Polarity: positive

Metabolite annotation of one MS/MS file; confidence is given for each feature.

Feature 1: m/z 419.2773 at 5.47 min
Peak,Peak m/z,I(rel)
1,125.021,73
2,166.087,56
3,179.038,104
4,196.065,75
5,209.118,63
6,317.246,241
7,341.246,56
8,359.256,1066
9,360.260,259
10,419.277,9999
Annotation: Ion C23H40NaO5+, likely [M+Na]+ of C23H40O5; structure open.
Candidates for C23H40O5 [M+Na]+, with the chance of each: CCCCCC=CCC=CCCCCCCCC(=O)C(O)C(O)COC(C)=O, p=0.04 | C=CCCCCCCCC(OC(C)=O)C1CC(OC(C)=O)C(CCCCC)O1, p=0.03 | CC(=O)OCC(O)CC(=O)CCCCCCCC=CCC=CCCCCCO (in silico), p=0.03 | not listed, p=0.90
Peak assignments: 419.277 C23H40NaO5+ precursor | 359.256 C21H36NaO3+ | 341.246 C21H34NaO2+ | 317.246 C19H34NaO2+ | 209.118 C12H17O3+ | 125.021 C4H6NaO3+

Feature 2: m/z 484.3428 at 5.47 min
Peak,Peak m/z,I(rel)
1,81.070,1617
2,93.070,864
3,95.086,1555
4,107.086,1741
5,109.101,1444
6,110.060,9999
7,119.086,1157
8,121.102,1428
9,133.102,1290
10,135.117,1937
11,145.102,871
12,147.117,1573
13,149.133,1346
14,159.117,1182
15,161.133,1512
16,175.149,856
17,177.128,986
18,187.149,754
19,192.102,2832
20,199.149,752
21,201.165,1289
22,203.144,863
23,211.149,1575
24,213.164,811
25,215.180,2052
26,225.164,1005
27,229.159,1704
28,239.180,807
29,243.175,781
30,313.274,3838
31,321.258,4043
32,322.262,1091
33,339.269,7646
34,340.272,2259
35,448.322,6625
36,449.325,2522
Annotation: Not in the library, but it fragments like Phe-DCA (CC(CCC(=O)NC(Cc1ccccc1)C(=O)O)C1CCC2C3CCC4CC(O)CCC4(C)C3CC(O)C12C) offset by -56.0262 = -C3H4O. Ion C30H46NO4+, neutral C30H45NO4. The scaffold is a hypothesis.
Peak assignments: 448.322 C30H42NO2+ | 339.269 C24H35O+ | 321.258 C24H33+ | 243.175 C17H23O+ | 239.180 C18H23+ | 229.159 C16H21O+ | 225.164 C17H21+ | 215.180 C16H23+ | 213.164 C16H21+ | 211.149 C16H19+ | 203.144 C14H19O+ | 201.165 C15H21+ | 199.149 C15H19+ | 192.102 C11H14NO2+ | 187.149 C14H19+ | 177.128 C12H17O+ | 175.149 C13H19+ | 161.133 C12H17+ | 159.117 C12H15+ | 149.133 C11H17+ | 147.117 C11H15+ | 145.102 C11H13+ | 135.117 C10H15+ | 133.102 C10H13+ | 121.102 C9H13+ | 119.086 C9H11+ | 110.060 C6H8NO+ | 109.101 C8H13+ | 107.086 C8H11+ | 95.086 C7H11+ | 93.070 C7H9+ | 81.070 C6H9+

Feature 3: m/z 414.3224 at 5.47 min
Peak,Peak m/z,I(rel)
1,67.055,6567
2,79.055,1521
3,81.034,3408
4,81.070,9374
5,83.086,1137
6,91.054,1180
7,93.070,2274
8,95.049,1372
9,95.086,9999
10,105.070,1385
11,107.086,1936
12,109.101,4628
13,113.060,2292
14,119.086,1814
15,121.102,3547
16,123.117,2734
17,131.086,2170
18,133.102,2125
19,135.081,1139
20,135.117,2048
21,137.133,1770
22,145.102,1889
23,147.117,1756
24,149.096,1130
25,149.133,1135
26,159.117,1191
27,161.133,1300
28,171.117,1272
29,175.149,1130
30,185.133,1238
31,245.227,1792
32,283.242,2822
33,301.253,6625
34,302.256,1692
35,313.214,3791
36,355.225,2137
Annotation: Ion C23H44NO5+, likely [M+NH4]+ of C23H40O5; structure open.
Peak assignments: 301.253 C21H33O+ | 283.242 C21H31+ | 185.133 C14H17+ | 175.149 C13H19+ | 171.117 C13H15+ | 161.133 C12H17+ | 159.117 C12H15+ | 149.133 C11H17+ | 149.096 C10H13O+ | 147.117 C11H15+ | 145.102 C11H13+ | 137.133 C10H17+ | 135.117 C10H15+ | 135.081 C9H11O+ | 133.102 C10H13+ | 131.086 C10H11+ | 123.117 C9H15+ | 121.102 C9H13+ | 119.086 C9H11+ | 113.060 C6H9O2+ | 109.101 C8H13+ | 107.086 C8H11+ | 105.070 C8H9+ | 95.086 C7H11+ | 95.049 C6H7O+ | 93.070 C7H9+ | 91.054 C7H7+ | 83.086 C6H11+ | 81.070 C6H9+ | 81.034 C5H5O+ | 79.055 C6H7+ | 67.055 C5H7+

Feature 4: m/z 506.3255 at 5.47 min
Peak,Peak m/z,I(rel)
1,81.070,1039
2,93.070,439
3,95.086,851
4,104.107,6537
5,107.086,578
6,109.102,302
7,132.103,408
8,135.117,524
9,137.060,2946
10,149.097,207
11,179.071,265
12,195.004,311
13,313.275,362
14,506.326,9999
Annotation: Ion C30H45NNaO4+, likely [M+Na]+ of C30H45NO4; structure open. Likely class: Steroids and steroid derivatives. This ion alone may not settle the call.
Peak assignments: 506.326 C30H45NNaO4+ precursor | 313.275 C19H37O3+ | 179.071 C10H11O3+ | 137.060 C8H9O2+ | 135.117 C10H15+ | 132.103 C6H14NO2+ | 109.102 C8H13+ | 107.086 C8H11+ | 104.107 C5H14NO+ | 95.086 C7H11+ | 93.070 C7H9+ | 81.070 C6H9+

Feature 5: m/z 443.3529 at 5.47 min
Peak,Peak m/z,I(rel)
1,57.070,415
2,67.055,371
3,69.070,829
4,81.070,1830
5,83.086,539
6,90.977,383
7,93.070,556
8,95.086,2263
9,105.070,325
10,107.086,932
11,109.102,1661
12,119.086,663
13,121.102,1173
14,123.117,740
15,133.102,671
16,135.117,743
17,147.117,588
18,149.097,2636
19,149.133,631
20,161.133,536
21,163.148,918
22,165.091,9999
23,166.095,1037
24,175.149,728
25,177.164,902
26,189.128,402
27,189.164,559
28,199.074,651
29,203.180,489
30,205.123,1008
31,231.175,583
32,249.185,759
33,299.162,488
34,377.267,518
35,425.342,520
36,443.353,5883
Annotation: Ion formula C29H47O3+; adduct and structure open. Likely class: Prenol lipids.
Candidates, with the chance of each: 13'-carboxy-alpha-tocopherol, Cc1c(C)c2c(c(C)c1O)CCC(C)(CCCC(C)CCCC(C)CCCC(C)C(=O)O)O2 as [M+H-H2O]+, p=0.14 | CC(C)=CCCC(C)=CCCC(C)=CCCC(C)(O)CCc1c(C)c(O)c(C)c(C)c1O as [M+H]+, p=0.13 | not listed, p=0.73
Peak assignments: 443.353 C29H47O3+ precursor | 425.342 C29H45O2+ | 249.185 C16H25O2+ | 231.175 C16H23O+ | 205.123 C13H17O2+ | 203.180 C15H23+ | 189.164 C14H21+ | 189.128 C13H17O+ | 177.164 C13H21+ | 175.149 C13H19+ | 165.091 C10H13O2+ | 163.148 C12H19+ | 161.133 C12H17+ | 149.133 C11H17+ | 149.097 C10H13O+ | 147.117 C11H15+ | 135.117 C10H15+ | 133.102 C10H13+ | 123.117 C9H15+ | 121.102 C9H13+ | 119.086 C9H11+ | 109.102 C8H13+ | 107.086 C8H11+ | 95.086 C7H11+ | 93.070 C7H9+ | 83.086 C6H11+ | 81.070 C6H9+ | 69.070 C5H9+ | 57.070 C4H9+
